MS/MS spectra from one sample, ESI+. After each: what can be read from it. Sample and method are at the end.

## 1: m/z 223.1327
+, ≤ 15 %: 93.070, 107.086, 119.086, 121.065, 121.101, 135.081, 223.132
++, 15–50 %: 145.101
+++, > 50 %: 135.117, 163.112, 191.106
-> C13H19O3+; most likely C13H18O3 as [M+H]+. No structure assigned. RT = 8.4 min.
Peaks: 93.070 C7H9+; 107.086 C8H11+; 121.101 C9H13+; 135.117 C10H15+ (C3H4O3 lost); 145.101 C11H13+ (C2H6O3 lost); 163.112 C11H15O+ (C2H4O2 lost); 191.106 C12H15O2+ (CH4O lost); 223.132 C13H19O3+ precursor

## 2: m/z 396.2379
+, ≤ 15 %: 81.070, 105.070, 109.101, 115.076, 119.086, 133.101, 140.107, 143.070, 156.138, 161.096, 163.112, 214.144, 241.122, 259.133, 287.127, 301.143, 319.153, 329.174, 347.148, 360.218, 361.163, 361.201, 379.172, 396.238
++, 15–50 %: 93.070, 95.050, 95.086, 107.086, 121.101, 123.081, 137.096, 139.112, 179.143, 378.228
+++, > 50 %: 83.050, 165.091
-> Ion formula C21H34NO6+; adduct and structure open. RT = 8.8 min.
Peaks: 81.070 C6H9+; 83.050 C5H7O+; 93.070 C7H9+; 95.050 C6H7O+; 95.086 C7H11+; 105.070 C8H9+; 107.086 C8H11+; 109.101 C8H13+; 115.076 C6H11O2+; 119.086 C9H11+; 121.101 C9H13+; 123.081 C8H11O+; 133.101 C10H13+; 137.096 C9H13O+; 139.112 C9H15O+; 140.107 C8H14NO+; 143.070 C7H11O3+; 156.138 C9H18NO+; 161.096 C11H13O+; 163.112 C11H15O+; 165.091 C10H13O2+; 179.143 C12H19O+; 214.144 C11H20NO3+; 360.218 C21H30NO4+ (2 H2O lost); 378.228 C21H32NO5+ (H2O lost); 396.238 C21H34NO6+ precursor

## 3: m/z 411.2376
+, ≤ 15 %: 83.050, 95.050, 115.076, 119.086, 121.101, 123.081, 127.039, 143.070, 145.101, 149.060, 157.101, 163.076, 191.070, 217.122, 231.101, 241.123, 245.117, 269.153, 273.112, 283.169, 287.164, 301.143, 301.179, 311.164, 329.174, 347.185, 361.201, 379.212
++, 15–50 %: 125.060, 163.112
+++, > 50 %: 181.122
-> C22H35O7+; most likely C22H34O7 as [M+H]+. No structure assigned. RT = 8.8 min.
Peaks: 83.050 C5H7O+; 115.076 C6H11O2+; 121.101 C9H13+; 123.081 C8H11O+; 125.060 C7H9O2+; 127.039 C6H7O3+; 143.070 C7H11O3+; 149.060 C9H9O2+; 157.101 C12H13+; 163.112 C11H15O+; 181.122 C11H17O2+; 361.201 C21H29O5+ (CH6O2 lost)

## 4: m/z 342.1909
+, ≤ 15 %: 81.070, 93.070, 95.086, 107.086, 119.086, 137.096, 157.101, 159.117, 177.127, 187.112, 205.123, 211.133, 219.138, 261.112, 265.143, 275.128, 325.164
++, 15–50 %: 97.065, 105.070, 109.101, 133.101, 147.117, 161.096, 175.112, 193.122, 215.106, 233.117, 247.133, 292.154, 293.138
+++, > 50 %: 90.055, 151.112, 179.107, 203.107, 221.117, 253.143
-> Ion formula C17H28NO6+; adduct and structure open. RT = 8.8 min.
Peaks: 81.070 C6H9+; 90.055 C3H8NO2+; 93.070 C7H9+; 95.086 C7H11+; 97.065 C6H9O+; 105.070 C8H9+; 107.086 C8H11+; 109.101 C8H13+; 119.086 C9H11+; 133.101 C10H13+; 137.096 C9H13O+; 147.117 C11H15+; 151.112 C10H15O+; 157.101 C12H13+; 159.117 C12H15+; 161.096 C11H13O+; 175.112 C12H15O+; 177.127 C12H17O+; 179.107 C11H15O2+; 187.112 C13H15O+; 193.122 C12H17O2+; 205.123 C13H17O2+; 211.133 C12H19O3+; 215.106 C14H15O2+; 219.138 C14H19O2+; 221.117 C13H17O3+; 233.117 C14H17O3+; 247.133 C15H19O3+ (C2H9NO3 lost); 253.143 C14H21O4+ (C3H7NO2 lost); 261.112 C15H17O4+ (C2H11NO2 lost); 275.128 C16H19O4+ (CH9NO2 lost); 292.154 C16H22NO4+ (CH6O2 lost)

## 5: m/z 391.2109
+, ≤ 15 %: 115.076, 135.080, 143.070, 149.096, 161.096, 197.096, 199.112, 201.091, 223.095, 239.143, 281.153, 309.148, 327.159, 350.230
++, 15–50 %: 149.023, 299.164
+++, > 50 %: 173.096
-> C22H31O6+; most likely C22H30O6 as [M+H]+. No structure assigned. RT = 8.9 min.
Peaks: 115.076 C6H11O2+; 143.070 C7H11O3+; 149.023 C8H5O3+; 149.096 C10H13O+; 161.096 C11H13O+; 173.096 C12H13O+

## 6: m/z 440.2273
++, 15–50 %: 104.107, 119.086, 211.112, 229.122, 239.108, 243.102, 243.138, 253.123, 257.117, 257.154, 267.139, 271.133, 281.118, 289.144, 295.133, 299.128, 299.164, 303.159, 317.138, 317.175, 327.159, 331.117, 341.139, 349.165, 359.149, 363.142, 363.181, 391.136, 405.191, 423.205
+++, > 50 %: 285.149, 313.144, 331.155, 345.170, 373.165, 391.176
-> Ion formula C22H34NO8+; adduct and structure open. RT = 8.9 min.
Peaks: 119.086 C9H11+; 211.112 C15H15O+; 229.122 C15H17O2+; 239.108 C16H15O2+; 243.138 C16H19O2+; 257.154 C17H21O2+; 289.144 C17H21O4+; 295.133 C19H19O3+; 299.164 C19H23O3+; 303.159 C18H23O4+; 313.144 C19H21O4+; 317.175 C19H25O4+; 327.159 C20H23O4+; 331.155 C19H23O5+; 341.139 C20H21O5+ (C2H13NO3 lost); 345.170 C20H25O5+ (C2H9NO3 lost); 349.165 C19H25O6+ (C3H9NO2 lost); 359.149 C20H23O6+ (C2H11NO2 lost); 363.181 C20H27O6+ (C2H7NO2 lost); 373.165 C21H25O6+ (CH9NO2 lost); 391.176 C21H27O7+ (CH7NO lost); 405.191 C22H29O7+ (H2O + NH3 lost)

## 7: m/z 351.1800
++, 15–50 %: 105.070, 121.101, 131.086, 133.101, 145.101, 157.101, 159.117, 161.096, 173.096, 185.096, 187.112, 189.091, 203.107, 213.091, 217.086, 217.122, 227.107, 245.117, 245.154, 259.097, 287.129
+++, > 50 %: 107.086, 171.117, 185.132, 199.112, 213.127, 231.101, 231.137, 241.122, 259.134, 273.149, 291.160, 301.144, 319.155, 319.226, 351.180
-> Ion formula C19H27O6+; adduct and structure open. RT = 9.0 min.
Peaks: 105.070 C8H9+; 107.086 C8H11+; 121.101 C9H13+; 131.086 C10H11+; 133.101 C10H13+; 145.101 C11H13+; 157.101 C12H13+; 159.117 C12H15+; 161.096 C11H13O+; 171.117 C13H15+; 173.096 C12H13O+; 185.096 C13H13O+; 185.132 C14H17+; 187.112 C13H15O+; 189.091 C12H13O2+; 199.112 C14H15O+; 203.107 C13H15O2+; 213.127 C15H17O+; 217.086 C13H13O3+; 217.122 C14H17O2+; 231.101 C14H15O3+; 241.122 C16H17O2+; 245.154 C16H21O2+; 259.134 C16H19O3+ (C3H8O3 lost); 273.149 C17H21O3+ (C2H6O3 lost); 287.129 C17H19O4+ (C2H8O2 lost); 291.160 C17H23O4+ (C2H4O2 lost); 301.144 C18H21O4+ (CH6O2 lost); 319.155 C18H23O5+ (CH4O lost); 351.180 C19H27O6+ precursor

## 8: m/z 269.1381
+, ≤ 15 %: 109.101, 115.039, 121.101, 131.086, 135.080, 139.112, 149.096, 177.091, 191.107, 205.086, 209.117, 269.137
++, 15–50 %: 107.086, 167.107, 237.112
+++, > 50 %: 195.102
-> C14H21O5+; most likely C14H20O5 as [M+H]+. No structure assigned. RT = 9.0 min.
Peaks: 107.086 C8H11+; 121.101 C9H13+; 135.080 C9H11O+; 139.112 C9H15O+; 149.096 C10H13O+; 167.107 C10H15O2+; 177.091 C11H13O2+ (C3H8O3 lost); 195.102 C11H15O3+ (C3H6O2 lost); 205.086 C12H13O3+ (C2H8O2 lost); 209.117 C12H17O3+ (C2H4O2 lost); 237.112 C13H17O4+ (CH4O lost); 269.137 C14H21O5+ precursor

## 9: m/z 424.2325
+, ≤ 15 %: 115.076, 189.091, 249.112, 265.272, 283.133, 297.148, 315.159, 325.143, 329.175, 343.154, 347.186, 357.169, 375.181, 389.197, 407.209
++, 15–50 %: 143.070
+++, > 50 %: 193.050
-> C22H34NO7+; most likely C22H30O7 as [M+NH4]+. No structure assigned. RT = 9.0 min.
Peaks: 115.076 C6H11O2+; 143.070 C7H11O3+; 193.050 C10H9O4+; 249.112 C14H17O4+; 297.148 C19H21O3+; 315.159 C19H23O4+; 329.175 C20H25O4+ (C2H9NO3 lost); 347.186 C20H27O5+ (C2H7NO2 lost); 375.181 C21H27O6+ (CH7NO lost)

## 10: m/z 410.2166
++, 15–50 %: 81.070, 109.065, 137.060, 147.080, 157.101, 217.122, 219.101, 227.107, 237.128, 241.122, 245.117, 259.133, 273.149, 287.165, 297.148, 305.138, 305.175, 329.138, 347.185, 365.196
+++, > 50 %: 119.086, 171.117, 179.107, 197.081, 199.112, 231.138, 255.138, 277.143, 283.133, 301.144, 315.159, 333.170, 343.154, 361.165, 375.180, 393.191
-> C21H32NO7+; most likely C21H28O7 as [M+NH4]+. No structure assigned. RT = 9.0 min.
Peaks: 81.070 C6H9+; 109.065 C7H9O+; 119.086 C9H11+; 137.060 C8H9O2+; 147.080 C10H11O+; 157.101 C12H13+; 171.117 C13H15+; 179.107 C11H15O2+; 197.081 C10H13O4+; 199.112 C14H15O+; 217.122 C14H17O2+; 219.101 C13H15O3+; 231.138 C15H19O2+; 259.133 C16H19O3+; 273.149 C17H21O3+; 277.143 C16H21O4+; 283.133 C18H19O3+; 287.165 C18H23O3+; 297.148 C19H21O3+; 301.144 C18H21O4+; 305.138 C17H21O5+; 305.175 C18H25O4+; 315.159 C19H23O4+ (C2H9NO3 lost); 329.138 C19H21O5+ (C2H11NO2 lost); 333.170 C19H25O5+ (C2H7NO2 lost); 347.185 C20H27O5+ (CH5NO2 lost); 361.165 C20H25O6+ (CH7NO lost); 365.196 C20H29O6+ (CH3NO lost); 375.180 C21H27O6+ (H2O + NH3 lost); 393.191 C21H29O7+ (NH3 lost)

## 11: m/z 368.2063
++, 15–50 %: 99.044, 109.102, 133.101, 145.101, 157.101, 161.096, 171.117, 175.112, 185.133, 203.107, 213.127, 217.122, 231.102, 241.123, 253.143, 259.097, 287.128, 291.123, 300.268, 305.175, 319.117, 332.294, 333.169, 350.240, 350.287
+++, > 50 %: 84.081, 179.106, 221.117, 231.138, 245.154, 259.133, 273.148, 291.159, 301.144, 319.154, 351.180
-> Ion formula C19H30NO6+; adduct and structure open. RT = 9.1 min.
Peaks: 99.044 C5H7O2+; 109.102 C8H13+; 133.101 C10H13+; 145.101 C11H13+; 157.101 C12H13+; 161.096 C11H13O+; 171.117 C13H15+; 175.112 C12H15O+; 179.106 C11H15O2+; 185.133 C14H17+; 203.107 C13H15O2+; 217.122 C14H17O2+; 221.117 C13H17O3+; 231.138 C15H19O2+; 241.123 C16H17O2+; 245.154 C16H21O2+; 253.143 C14H21O4+; 259.133 C16H19O3+; 273.148 C17H21O3+ (C2H9NO3 lost); 287.128 C17H19O4+ (C2H11NO2 lost); 291.123 C16H19O5+ (C3H11NO lost); 291.159 C17H23O4+ (C2H7NO2 lost); 301.144 C18H21O4+ (CH9NO2 lost); 305.175 C18H25O4+ (CH5NO2 lost); 319.154 C18H23O5+ (CH7NO lost); 351.180 C19H27O6+ (NH3 lost)

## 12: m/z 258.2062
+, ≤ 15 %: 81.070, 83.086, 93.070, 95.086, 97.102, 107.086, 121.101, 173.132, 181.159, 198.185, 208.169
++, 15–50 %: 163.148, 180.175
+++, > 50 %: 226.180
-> C14H28NO3+; most likely C14H27NO3 as [M+H]+. No structure assigned. Class: Fatty Acyls. RT = 9.1 min.
Chance of each structure for C14H27NO3 [M+H]+: COC(=O)CCCCCCCCCCCC(N)=O (in silico), p=0.09; 14-amino-14-oxotetradecanoic acid, NC(=O)CCCCCCCCCCCCC(=O)O (in silico), p=0.03; something else, p=0.88
Peaks: 81.070 C6H9+; 83.086 C6H11+; 93.070 C7H9+; 95.086 C7H11+; 97.102 C7H13+; 107.086 C8H11+; 121.101 C9H13+; 163.148 C12H19+ (C2H9NO3 lost); 173.132 C13H17+ (CH11NO3 lost); 180.175 C12H22N+ (C2H6O3 lost); 181.159 C12H21O+ (C2H7NO2 lost); 198.185 C12H24NO+ (C2H4O2 lost); 208.169 C13H22NO+ (CH6O2 lost); 226.180 C13H24NO2+ (CH4O lost)

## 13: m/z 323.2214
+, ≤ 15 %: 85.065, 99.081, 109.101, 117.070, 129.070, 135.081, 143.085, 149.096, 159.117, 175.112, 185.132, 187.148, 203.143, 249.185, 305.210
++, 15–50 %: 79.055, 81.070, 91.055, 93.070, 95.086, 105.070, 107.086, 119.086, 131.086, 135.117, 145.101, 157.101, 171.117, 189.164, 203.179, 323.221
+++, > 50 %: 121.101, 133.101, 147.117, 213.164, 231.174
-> Ion formula C19H31O4+; adduct and structure open. RT = 9.2 min.
Peaks: 79.055 C6H7+; 81.070 C6H9+; 85.065 C5H9O+; 91.055 C7H7+; 93.070 C7H9+; 95.086 C7H11+; 99.081 C6H11O+; 105.070 C8H9+; 107.086 C8H11+; 109.101 C8H13+; 117.070 C9H9+; 119.086 C9H11+; 121.101 C9H13+; 129.070 C10H9+; 131.086 C10H11+; 133.101 C10H13+; 135.081 C9H11O+; 135.117 C10H15+; 143.085 C11H11+; 145.101 C11H13+; 147.117 C11H15+; 149.096 C10H13O+; 157.101 C12H13+; 159.117 C12H15+; 171.117 C13H15+; 175.112 C12H15O+; 187.148 C14H19+; 189.164 C14H21+; 203.143 C14H19O+; 203.179 C15H23+; 213.164 C16H21+; 231.174 C16H23O+ (C3H8O3 lost); 249.185 C16H25O2+ (C3H6O2 lost); 323.221 C19H31O4+ precursor

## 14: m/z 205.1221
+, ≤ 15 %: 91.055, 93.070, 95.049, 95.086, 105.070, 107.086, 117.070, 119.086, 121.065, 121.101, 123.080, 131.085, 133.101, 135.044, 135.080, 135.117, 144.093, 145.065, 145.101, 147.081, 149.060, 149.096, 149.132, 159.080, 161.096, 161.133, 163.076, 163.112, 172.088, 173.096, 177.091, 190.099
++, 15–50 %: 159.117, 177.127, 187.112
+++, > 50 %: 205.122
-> Ion formula C13H17O2+; adduct and structure open. RT = 9.2 min.
Peaks: 91.055 C7H7+; 93.070 C7H9+; 95.049 C6H7O+; 95.086 C7H11+; 105.070 C8H9+; 107.086 C8H11+ (C5H6O2 lost); 117.070 C9H9+ (C4H8O2 lost); 119.086 C9H11+ (C4H6O2 lost); 121.065 C8H9O+ (C5H8O lost); 121.101 C9H13+ (C4H4O2 lost); 123.080 C8H11O+ (C5H6O lost); 131.085 C10H11+ (C3H6O2 lost); 133.101 C10H13+ (C3H4O2 lost); 135.044 C8H7O2+ (C5H10 lost); 135.080 C9H11O+ (C4H6O lost); 135.117 C10H15+ (C3H2O2 lost); 145.065 C10H9O+ (C3H8O lost); 145.101 C11H13+ (C2H4O2 lost); 147.081 C10H11O+ (C3H6O lost); 149.060 C9H9O2+ (C4H8 lost); 149.096 C10H13O+ (C3H4O lost); 149.132 C11H17+ (C2O2 lost); 159.080 C11H11O+ (C2H6O lost); 159.117 C12H15+ (CH2O2 lost); 161.096 C11H13O+ (C2H4O lost); 161.133 C12H17+ (CO2 lost); 163.076 C10H11O2+ (C3H6 lost); 163.112 C11H15O+ (C2H2O lost); 172.088 C12H12O+•; 173.096 C12H13O+ (CH4O lost); 177.091 C11H13O2+ (C2H4 lost); 177.127 C12H17O+ (CO lost); 187.112 C13H15O+ (H2O lost); 205.122 C13H17O2+ precursor

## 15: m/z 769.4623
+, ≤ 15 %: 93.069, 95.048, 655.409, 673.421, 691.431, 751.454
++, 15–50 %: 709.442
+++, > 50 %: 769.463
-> No confident match or formula. RT = 9.2 min

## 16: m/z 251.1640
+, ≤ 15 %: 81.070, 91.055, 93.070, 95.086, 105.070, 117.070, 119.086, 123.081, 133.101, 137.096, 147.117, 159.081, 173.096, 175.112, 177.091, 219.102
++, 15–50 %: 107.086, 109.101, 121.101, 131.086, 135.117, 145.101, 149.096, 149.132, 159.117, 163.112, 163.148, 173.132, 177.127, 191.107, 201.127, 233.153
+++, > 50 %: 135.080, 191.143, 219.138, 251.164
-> C15H23O3+; most likely C15H22O3 as [M+H]+. No structure assigned. RT = 9.4 min.
Peaks: 81.070 C6H9+; 91.055 C7H7+; 93.070 C7H9+; 95.086 C7H11+; 105.070 C8H9+; 107.086 C8H11+; 109.101 C8H13+; 117.070 C9H9+; 119.086 C9H11+; 121.101 C9H13+; 123.081 C8H11O+; 131.086 C10H11+; 133.101 C10H13+; 135.080 C9H11O+; 135.117 C10H15+; 137.096 C9H13O+; 145.101 C11H13+; 147.117 C11H15+; 149.096 C10H13O+; 149.132 C11H17+; 159.117 C12H15+ (C3H8O3 lost); 163.112 C11H15O+ (C4H8O2 lost); 163.148 C12H19+ (C3H4O3 lost); 173.096 C12H13O+ (C3H10O2 lost); 173.132 C13H17+ (C2H6O3 lost); 175.112 C12H15O+ (C3H8O2 lost); 177.091 C11H13O2+ (C4H10O lost); 177.127 C12H17O+ (C3H6O2 lost); 191.107 C12H15O2+ (C3H8O lost); 191.143 C13H19O+ (C2H4O2 lost); 201.127 C14H17O+ (CH6O2 lost); 219.138 C14H19O2+ (CH4O lost); 233.153 C15H21O2+ (H2O lost); 251.164 C15H23O3+ precursor

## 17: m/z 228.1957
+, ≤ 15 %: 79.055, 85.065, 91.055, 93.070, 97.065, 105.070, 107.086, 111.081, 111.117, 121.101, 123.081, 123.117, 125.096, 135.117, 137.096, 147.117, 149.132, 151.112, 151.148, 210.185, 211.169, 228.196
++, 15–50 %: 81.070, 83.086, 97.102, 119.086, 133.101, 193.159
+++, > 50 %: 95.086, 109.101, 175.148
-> Ion formula C13H26NO2+; adduct and structure open. Class: Fatty Acyls. RT = 9.4 min.
Peaks: 79.055 C6H7+; 81.070 C6H9+; 83.086 C6H11+; 85.065 C5H9O+; 91.055 C7H7+; 93.070 C7H9+; 95.086 C7H11+; 97.065 C6H9O+; 97.102 C7H13+; 105.070 C8H9+; 107.086 C8H11+; 109.101 C8H13+; 111.081 C7H11O+; 111.117 C8H15+; 119.086 C9H11+; 121.101 C9H13+; 123.081 C8H11O+; 123.117 C9H15+; 133.101 C10H13+ (C3H13NO2 lost); 135.117 C10H15+ (C3H11NO2 lost); 147.117 C11H15+ (C2H11NO2 lost); 149.132 C11H17+ (C2H9NO2 lost); 151.112 C10H15O+ (C3H11NO lost); 151.148 C11H19+ (C2H7NO2 lost); 175.148 C13H19+ (2 H2O + NH3 lost); 193.159 C13H21O+ (H2O + NH3 lost); 211.169 C13H23O2+ (NH3 lost); 228.196 C13H26NO2+ precursor

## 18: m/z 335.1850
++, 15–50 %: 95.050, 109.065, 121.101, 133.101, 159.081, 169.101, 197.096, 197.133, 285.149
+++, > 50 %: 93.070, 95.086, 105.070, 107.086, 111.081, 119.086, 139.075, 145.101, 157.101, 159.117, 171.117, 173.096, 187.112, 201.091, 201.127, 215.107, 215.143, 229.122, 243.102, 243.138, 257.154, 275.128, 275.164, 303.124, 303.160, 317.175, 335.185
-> Ion formula C19H27O5+; adduct and structure open. RT = 9.4 min.
Peaks: 93.070 C7H9+; 95.050 C6H7O+; 95.086 C7H11+; 105.070 C8H9+; 107.086 C8H11+; 109.065 C7H9O+; 111.081 C7H11O+; 119.086 C9H11+; 121.101 C9H13+; 133.101 C10H13+; 139.075 C8H11O2+; 145.101 C11H13+; 157.101 C12H13+; 159.081 C11H11O+; 159.117 C12H15+; 169.101 C13H13+; 171.117 C13H15+; 173.096 C12H13O+; 187.112 C13H15O+; 197.133 C15H17+; 201.091 C13H13O2+; 201.127 C14H17O+; 215.107 C14H15O2+; 229.122 C15H17O2+; 243.138 C16H19O2+ (C3H8O3 lost); 257.154 C17H21O2+ (C2H6O3 lost); 275.128 C16H19O4+ (C3H8O lost); 275.164 C17H23O3+ (C2H4O2 lost); 285.149 C18H21O3+ (CH6O2 lost); 303.160 C18H23O4+ (CH4O lost); 317.175 C19H25O4+ (H2O lost); 335.185 C19H27O5+ precursor

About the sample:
Source given for the study: environmental samples
Mass spectrometer: Q Exactive
Setting: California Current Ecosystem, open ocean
Extract: solid-phase extraction, PPL cartridge
Material: seawater dissolved organic matter
Title: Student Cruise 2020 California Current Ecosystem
